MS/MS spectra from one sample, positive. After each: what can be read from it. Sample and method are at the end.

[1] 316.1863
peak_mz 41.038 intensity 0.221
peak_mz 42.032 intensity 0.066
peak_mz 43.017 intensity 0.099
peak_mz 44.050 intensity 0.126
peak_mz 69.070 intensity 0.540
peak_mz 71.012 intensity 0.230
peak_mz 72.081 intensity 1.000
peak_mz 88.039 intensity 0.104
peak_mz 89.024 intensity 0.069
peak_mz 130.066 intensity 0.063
Main product ions: 88.039 C3H6NO2+, 72.081 C4H10N+, 71.012 C3H3O2+, 69.070 C5H9+, 44.050 C2H6N+, 41.038 C3H5+. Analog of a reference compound (CC(C)CCNC(=O)C(CC(C)C)NC(=O)C1OC1C(=O)O); mass difference +0.9952, +N -CH. That gives C14H25N3O5 ([M+H]+). The scaffold is a hypothesis. RT = 2.6 min

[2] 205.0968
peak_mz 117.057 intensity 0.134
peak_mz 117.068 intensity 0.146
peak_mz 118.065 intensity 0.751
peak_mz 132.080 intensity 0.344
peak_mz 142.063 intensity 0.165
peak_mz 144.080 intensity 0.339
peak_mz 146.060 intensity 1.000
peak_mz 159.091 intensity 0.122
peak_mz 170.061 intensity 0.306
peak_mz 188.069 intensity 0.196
Peaks explained: 146.060 C9H8NO+, 144.080 C10H10N+, 132.080 C9H10N+, 118.065 C8H8N+. Putatively Tryptophan (C11H12N2O2, [M+H]+): NC(Cc1c[nH]c2ccccc12)C(=O)O Stereochemistry is not determined. RT = 2.8 min

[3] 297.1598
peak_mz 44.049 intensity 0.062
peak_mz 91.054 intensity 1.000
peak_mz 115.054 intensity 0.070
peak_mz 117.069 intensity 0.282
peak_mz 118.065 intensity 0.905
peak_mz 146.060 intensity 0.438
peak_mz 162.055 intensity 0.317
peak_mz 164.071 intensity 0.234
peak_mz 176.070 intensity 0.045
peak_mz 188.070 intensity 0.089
Assigned ions: 164.071 C9H10NO2+, 162.055 C9H8NO2+, 146.060 C9H8NO+, 118.065 C8H8N+, 117.069 C9H9+, 91.054 C7H7+. Ion C18H21N2O2+, likely [M+H]+ of C18H20N2O2; structure open. (p = 0.98). RT = 3.5 min

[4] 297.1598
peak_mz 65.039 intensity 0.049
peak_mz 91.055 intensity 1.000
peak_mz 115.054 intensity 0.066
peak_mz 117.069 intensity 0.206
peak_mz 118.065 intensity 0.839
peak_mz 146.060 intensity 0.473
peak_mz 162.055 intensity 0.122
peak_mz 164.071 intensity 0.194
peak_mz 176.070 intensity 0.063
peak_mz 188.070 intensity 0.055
Main product ions: 118.065 C8H8N+, 91.055 C7H7+. Ion C18H21N2O2+, likely [M+H]+ of C18H20N2O2; structure open. (p = 0.98). RT = 3.4 min

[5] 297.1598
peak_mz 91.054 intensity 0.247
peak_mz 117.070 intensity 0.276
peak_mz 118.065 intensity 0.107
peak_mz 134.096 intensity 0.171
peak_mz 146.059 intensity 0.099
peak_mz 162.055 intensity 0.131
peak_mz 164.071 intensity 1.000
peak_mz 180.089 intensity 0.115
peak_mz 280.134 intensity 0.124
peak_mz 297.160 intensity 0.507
Fragments: 164.071 C9H10NO2+, 134.096 C9H12N+, 117.070 C9H9+, 91.054 C7H7+. Ion C18H21N2O2+, likely [M+H]+ of C18H20N2O2; structure open. (p = 0.99). RT = 3.5 min

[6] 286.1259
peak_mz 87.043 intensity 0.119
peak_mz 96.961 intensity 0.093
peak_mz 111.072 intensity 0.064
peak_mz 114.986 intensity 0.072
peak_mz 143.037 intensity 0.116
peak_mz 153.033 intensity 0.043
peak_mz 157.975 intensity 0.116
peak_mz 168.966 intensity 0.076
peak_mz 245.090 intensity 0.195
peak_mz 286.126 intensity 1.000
Not annotated. RT = 2.6 min

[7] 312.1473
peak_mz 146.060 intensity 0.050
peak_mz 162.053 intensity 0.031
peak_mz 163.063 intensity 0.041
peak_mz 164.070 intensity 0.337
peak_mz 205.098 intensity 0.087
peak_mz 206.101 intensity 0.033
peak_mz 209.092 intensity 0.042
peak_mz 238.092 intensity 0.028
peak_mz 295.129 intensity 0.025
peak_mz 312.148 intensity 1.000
Unknown. RT = 4.0 min

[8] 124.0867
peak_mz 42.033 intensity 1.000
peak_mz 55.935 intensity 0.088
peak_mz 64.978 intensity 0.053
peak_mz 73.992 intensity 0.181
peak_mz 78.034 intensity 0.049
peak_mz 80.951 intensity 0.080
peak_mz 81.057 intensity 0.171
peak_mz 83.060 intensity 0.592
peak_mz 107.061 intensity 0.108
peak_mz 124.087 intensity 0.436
Assigned ions: 83.060 C4H7N2+, 78.034 C5H4N+, 42.033 C2H4N+. Ion formula C6H10N3+; adduct and structure open. (p = 1.00). RT = 4.9 min

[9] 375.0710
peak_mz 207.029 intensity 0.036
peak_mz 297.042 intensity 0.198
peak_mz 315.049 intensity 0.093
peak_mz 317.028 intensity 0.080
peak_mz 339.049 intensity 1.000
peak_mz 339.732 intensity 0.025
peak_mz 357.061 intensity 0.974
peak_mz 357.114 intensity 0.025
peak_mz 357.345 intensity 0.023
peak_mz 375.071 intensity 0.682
Fragments: 357.061 C18H13O8+, 339.049 C18H11O7+, 317.028 C15H9O8+, 315.049 C16H11O7+. Ion C18H15O9+, likely [M+H]+ of C18H14O9; structure open. (p = 0.99). RT = 5.1 min

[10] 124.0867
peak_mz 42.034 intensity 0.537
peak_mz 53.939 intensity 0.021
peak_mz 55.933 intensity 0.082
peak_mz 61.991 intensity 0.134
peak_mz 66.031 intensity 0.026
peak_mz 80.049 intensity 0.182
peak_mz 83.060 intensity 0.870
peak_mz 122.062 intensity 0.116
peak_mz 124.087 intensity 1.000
Main product ions: 83.060 C4H7N2+, 80.049 C5H6N+, 42.034 C2H4N+. Ion formula C6H10N3+; adduct and structure open. (p = 1.00). RT = 4.4 min

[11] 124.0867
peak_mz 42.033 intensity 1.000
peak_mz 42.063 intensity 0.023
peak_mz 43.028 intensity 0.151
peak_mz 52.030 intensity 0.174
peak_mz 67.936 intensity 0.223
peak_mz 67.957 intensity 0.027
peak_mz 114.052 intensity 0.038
Ion C6H10N3+, likely [M+H]+ of C6H9N3; structure open. (p = 0.94). RT = 4.7 min.
Chance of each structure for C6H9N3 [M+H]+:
  17% 2,4,6-trimethyl-1,3,5-triazine, Cc1nc(C)nc(C)n1
  5% 2-amino-4,6-dimethylpyrimidine, Cc1cc(C)nc(N)n1
  4% Cyanomethine, Cc1cc(N)nc(C)n1
  74% not listed

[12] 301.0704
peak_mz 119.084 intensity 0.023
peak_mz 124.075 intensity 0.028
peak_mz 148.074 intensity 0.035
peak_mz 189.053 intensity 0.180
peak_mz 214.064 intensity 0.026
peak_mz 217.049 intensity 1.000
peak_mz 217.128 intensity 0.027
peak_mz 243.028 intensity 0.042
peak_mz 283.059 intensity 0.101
Main product ions: 283.059 C16H11O5+, 243.028 C13H7O5+, 217.049 C12H9O4+, 189.053 C11H9O3+. Ion formula C16H13O6+; adduct and structure open. (p = 1.00). RT = 4.5 min

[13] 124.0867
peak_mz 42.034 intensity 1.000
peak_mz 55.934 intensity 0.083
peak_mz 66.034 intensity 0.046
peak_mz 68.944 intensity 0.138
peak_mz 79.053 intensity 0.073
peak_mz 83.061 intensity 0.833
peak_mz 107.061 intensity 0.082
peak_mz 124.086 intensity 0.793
Fragment formulas: 83.061 C4H7N2+, 42.034 C2H4N+. Ion formula C6H10N3+; adduct and structure open. (p = 1.00). RT = 4.6 min

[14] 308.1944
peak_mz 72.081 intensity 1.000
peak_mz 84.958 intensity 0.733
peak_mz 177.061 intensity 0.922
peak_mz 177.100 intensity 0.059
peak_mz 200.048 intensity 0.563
Unknown. RT = 5.2 min

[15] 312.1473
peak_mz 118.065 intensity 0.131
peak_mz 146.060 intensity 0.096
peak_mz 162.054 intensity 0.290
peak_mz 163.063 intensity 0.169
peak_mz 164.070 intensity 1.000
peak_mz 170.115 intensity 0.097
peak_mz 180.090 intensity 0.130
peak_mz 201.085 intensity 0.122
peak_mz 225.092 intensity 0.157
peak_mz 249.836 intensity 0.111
No annotation. RT = 4.4 min

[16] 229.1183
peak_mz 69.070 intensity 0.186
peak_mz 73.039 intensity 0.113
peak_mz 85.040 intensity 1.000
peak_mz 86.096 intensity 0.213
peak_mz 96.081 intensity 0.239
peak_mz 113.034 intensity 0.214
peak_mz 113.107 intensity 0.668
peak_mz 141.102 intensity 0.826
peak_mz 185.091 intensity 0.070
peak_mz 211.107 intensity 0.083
Fragment formulas: 141.102 C7H13N2O+, 85.040 C3H5N2O+. Ion C10H17N2O4+, likely [M+H]+ of C10H16N2O4; structure open. (p = 0.97). RT = 3.1 min.
Chance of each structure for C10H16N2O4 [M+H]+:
  10% 2-(5-butan-2-yl-3,6-dioxopiperazin-2-yl)acetic acid, CCC(C)C1NC(=O)C(CC(=O)O)NC1=O (in silico)
  9% CC(C)CC1NC(=O)C(CC(=O)O)NC1=O
  81% not listed

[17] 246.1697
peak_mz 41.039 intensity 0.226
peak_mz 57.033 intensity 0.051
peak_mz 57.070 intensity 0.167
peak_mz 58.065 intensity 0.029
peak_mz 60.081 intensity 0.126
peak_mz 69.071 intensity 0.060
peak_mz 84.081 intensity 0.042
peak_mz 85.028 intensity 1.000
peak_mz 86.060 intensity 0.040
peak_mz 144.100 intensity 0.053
Fragment formulas: 85.028 C4H5O2+, 84.081 C5H10N+, 60.081 C3H10N+, 57.070 C4H9+, 57.033 C3H5O+, 41.039 C3H5+. Ion formula C12H24NO4+; adduct and structure open. (p = 1.00). RT = 3.3 min

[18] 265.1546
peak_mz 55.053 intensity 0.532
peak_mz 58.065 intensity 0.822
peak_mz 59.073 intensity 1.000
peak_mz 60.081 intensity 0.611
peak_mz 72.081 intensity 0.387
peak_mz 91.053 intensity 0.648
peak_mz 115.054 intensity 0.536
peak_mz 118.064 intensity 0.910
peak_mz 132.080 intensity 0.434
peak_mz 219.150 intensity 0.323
Fragments: 118.064 C8H8N+, 91.053 C7H7+, 60.081 C3H10N+, 58.065 C3H8N+. Ion formula C14H21N2O3+; adduct and structure open. (p = 0.95). RT = 3.4 min

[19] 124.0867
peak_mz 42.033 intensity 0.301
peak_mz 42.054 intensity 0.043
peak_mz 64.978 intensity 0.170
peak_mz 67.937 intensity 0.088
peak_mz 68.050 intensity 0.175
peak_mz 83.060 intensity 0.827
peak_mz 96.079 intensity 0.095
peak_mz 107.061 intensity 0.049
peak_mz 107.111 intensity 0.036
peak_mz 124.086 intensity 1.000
Peaks explained: 83.060 C4H7N2+, 42.033 C2H4N+. Ion formula C6H10N3+; adduct and structure open. Class: Organonitrogen compounds. (p = 0.98). RT = 5.3 min

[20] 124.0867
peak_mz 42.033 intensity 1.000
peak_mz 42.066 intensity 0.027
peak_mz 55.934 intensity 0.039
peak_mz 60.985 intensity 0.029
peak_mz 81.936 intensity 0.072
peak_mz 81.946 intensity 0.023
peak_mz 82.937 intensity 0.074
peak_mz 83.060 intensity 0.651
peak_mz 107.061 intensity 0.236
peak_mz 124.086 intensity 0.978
Peaks explained: 107.061 C6H7N2+, 83.060 C4H7N2+, 42.033 C2H4N+. Ion formula C6H10N3+; adduct and structure open. (p = 1.00). RT = 5.3 min

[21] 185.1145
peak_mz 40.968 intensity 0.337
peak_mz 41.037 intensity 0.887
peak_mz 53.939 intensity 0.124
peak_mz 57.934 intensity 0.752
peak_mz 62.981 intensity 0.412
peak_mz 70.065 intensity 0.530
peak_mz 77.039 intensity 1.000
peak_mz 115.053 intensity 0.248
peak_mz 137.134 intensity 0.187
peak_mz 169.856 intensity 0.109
No annotation. RT = 5.2 min

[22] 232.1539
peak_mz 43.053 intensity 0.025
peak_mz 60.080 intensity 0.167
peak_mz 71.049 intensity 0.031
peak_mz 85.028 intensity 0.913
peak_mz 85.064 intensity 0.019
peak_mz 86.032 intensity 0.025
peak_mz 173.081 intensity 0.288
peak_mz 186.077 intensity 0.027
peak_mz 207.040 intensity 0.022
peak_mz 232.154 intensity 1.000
Main product ions: 173.081 C8H13O4+, 85.028 C4H5O2+, 60.080 C3H10N+. Fragments are those of a acylcarnitine. Mass fits CAR 4:0, C11H21NO4, as [M+H]+. RT = 2.7 min

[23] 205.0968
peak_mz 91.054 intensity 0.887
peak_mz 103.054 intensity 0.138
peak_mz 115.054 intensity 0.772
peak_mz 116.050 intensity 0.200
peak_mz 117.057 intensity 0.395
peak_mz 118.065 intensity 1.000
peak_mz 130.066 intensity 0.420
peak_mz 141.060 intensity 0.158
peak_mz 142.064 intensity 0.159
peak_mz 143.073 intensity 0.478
Fragments: 118.065 C8H8N+, 115.054 C9H7+, 91.054 C7H7+. Ion C11H13N2O2+, likely [M+H]+ of C11H12N2O2; structure open. (p = 0.96). RT = 2.8 min.
Chance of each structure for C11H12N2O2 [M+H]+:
  30% Tryptophan, NC(Cc1c[nH]c2ccccc12)C(=O)O
  70% not listed

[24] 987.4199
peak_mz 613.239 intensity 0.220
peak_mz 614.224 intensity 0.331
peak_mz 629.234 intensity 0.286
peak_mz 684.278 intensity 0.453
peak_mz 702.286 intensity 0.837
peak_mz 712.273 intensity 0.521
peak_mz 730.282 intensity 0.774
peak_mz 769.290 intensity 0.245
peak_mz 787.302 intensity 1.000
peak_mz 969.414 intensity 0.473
Not annotated. RT = 5.7 min

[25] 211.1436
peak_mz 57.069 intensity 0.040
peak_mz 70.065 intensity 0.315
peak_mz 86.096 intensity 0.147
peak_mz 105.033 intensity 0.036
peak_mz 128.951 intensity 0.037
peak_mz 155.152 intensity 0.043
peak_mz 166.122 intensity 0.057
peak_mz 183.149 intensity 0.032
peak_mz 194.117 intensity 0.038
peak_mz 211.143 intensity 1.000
Ion C11H19N2O2+, likely [M+H]+ of C11H18N2O2; structure open. (p = 0.77). RT = 4.2 min.
Chance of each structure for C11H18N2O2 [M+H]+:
  29% Cyclo(proline-leucine), CC(C)CC1NC(=O)C2CCCN2C1=O
  71% not listed

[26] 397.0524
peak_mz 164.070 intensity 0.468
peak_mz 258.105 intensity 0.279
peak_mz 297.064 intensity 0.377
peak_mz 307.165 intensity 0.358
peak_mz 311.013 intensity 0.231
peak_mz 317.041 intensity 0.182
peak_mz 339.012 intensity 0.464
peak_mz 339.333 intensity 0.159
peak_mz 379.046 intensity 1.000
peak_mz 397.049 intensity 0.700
Not annotated. RT = 5.1 min

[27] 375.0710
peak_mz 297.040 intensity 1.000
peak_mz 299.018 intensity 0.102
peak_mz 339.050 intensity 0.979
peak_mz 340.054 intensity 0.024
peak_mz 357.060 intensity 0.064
Ion C18H15O9+, likely [M+H]+ of C18H14O9; structure open. (p = 0.99). RT = 5.1 min

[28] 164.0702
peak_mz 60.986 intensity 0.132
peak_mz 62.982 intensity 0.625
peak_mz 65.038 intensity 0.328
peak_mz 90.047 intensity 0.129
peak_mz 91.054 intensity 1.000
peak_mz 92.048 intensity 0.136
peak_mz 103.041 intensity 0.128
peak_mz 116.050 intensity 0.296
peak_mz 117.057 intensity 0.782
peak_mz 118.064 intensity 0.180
Fragment formulas: 118.064 C8H8N+, 116.050 C8H6N+, 91.054 C7H7+, 65.038 C5H5+. Ion formula C9H10NO2+; adduct and structure open. (p = 1.00). RT = 2.7 min

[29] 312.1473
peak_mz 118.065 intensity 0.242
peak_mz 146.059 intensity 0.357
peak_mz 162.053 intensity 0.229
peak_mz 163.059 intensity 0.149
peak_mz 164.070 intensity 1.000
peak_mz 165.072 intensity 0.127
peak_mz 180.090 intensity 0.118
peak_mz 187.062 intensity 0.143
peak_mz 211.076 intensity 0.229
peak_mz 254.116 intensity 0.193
Not annotated. RT = 4.3 min

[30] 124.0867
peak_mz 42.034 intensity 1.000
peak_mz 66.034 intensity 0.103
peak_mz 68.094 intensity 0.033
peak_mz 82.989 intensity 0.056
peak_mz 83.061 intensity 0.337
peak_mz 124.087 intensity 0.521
Ion formula C6H10N3+; adduct and structure open. (p = 0.98). RT = 4.8 min

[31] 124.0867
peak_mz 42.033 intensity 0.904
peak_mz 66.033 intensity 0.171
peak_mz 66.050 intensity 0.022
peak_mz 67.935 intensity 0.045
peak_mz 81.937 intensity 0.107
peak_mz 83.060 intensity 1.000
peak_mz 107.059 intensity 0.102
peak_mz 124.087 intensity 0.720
Peaks explained: 107.059 C6H7N2+, 83.060 C4H7N2+, 66.033 C4H4N+, 42.033 C2H4N+. Ion formula C6H10N3+; adduct and structure open. (p = 1.00). RT = 5.5 min

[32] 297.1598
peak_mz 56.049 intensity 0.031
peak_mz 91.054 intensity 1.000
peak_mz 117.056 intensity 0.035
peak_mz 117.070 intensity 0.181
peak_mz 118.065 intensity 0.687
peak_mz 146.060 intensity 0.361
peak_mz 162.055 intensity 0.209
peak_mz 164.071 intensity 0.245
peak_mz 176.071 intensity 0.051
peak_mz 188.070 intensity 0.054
Assigned ions: 164.071 C9H10NO2+, 162.055 C9H8NO2+, 146.060 C9H8NO+, 118.065 C8H8N+, 117.070 C9H9+, 91.054 C7H7+. Ion C18H21N2O2+, likely [M+H]+ of C18H20N2O2; structure open. (p = 0.98). RT = 3.5 min

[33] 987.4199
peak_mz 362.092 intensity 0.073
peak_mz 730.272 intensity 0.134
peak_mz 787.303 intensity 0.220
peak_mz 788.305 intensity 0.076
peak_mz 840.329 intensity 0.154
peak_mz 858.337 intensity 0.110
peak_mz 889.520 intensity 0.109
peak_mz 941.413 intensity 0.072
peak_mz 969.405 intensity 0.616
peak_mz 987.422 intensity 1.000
No confident match or formula. RT = 5.7 min

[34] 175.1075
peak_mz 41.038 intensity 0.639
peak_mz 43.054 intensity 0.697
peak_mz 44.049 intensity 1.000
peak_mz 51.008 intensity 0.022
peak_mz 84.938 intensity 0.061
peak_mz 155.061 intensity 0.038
Main product ions: 44.049 C2H6N+, 43.054 C3H7+, 41.038 C3H5+. Ion C7H15N2O3+, likely [M+H]+ of C7H14N2O3; structure open. (p = 0.99). RT = 3.6 min.
Chance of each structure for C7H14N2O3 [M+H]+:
  12% CC(C)CC(NC(N)=O)C(=O)O
  6% carbamoyl (2S)-2-amino-4-methylpentanoate, CC(C)CC(N)C(=O)OC(N)=O
  82% not listed

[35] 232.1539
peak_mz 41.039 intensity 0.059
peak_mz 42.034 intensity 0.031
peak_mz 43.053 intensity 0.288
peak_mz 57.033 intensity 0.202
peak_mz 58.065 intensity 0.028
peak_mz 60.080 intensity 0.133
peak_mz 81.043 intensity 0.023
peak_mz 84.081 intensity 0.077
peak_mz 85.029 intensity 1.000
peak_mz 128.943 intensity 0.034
Assigned ions: 85.029 C4H5O2+, 57.033 C3H5O+, 43.053 C3H7+. Ion formula C11H22NO4+; adduct and structure open. (p = 1.00). RT = 2.7 min

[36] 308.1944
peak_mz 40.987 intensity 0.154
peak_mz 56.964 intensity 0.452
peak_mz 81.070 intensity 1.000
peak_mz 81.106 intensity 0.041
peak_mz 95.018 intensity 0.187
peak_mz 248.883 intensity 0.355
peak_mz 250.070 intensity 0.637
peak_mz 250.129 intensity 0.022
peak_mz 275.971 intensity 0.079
Unassigned. RT = 5.2 min

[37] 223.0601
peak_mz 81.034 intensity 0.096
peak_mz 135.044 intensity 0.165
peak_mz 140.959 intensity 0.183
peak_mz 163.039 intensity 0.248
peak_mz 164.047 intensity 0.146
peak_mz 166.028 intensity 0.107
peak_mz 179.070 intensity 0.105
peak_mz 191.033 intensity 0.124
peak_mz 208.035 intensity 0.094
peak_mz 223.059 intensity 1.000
Assigned ions: 191.033 C10H7O4+, 179.070 C10H11O3+, 163.039 C9H7O3+, 135.044 C8H7O2+, 81.034 C5H5O+. Ion formula C11H11O5+; adduct and structure open. (p = 0.96). RT = 5.4 min.
Chance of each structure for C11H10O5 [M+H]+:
  10% Graphisquinone, COC1=C(OC)C(=O)c2oc(C)cc2C1=O
  90% not listed

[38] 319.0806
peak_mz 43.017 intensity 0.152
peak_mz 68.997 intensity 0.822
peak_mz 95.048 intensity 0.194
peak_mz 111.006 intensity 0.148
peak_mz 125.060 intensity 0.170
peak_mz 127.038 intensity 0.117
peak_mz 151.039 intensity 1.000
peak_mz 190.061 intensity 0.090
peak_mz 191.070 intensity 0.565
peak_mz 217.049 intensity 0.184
Main product ions: 151.039 C8H7O3+, 68.997 C3HO2+. Ion C16H15O7+, likely [M+H]+ of C16H14O7; structure open. Class: Benzopyrans. (p = 0.91). RT = 4.7 min.
Chance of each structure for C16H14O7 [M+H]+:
  39% SEK-4b, Cc1cc(O)cc2c1C(=O)CC(O)(Cc1cc(O)cc(=O)o1)O2
  5% Cc1cc(O)cc2oc(CC(=O)CC(=O)CC(=O)O)cc(=O)c12
  3% CC1(O)CC(=O)c2c(Cc3cc(O)cc(=O)o3)cc(O)cc2O1
  53% not listed

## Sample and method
Sample origin: Aspergillus section Flavi
Instrument: Agilent Quadrupole Time-of-Flight LC/MS
Sample metadata: time: 7 days; extract: isopropanol:ethyl acetate (1:3) with 1% formic acid; material: agar culture plugs; medium: Czapek yeast agar (CYA)
Data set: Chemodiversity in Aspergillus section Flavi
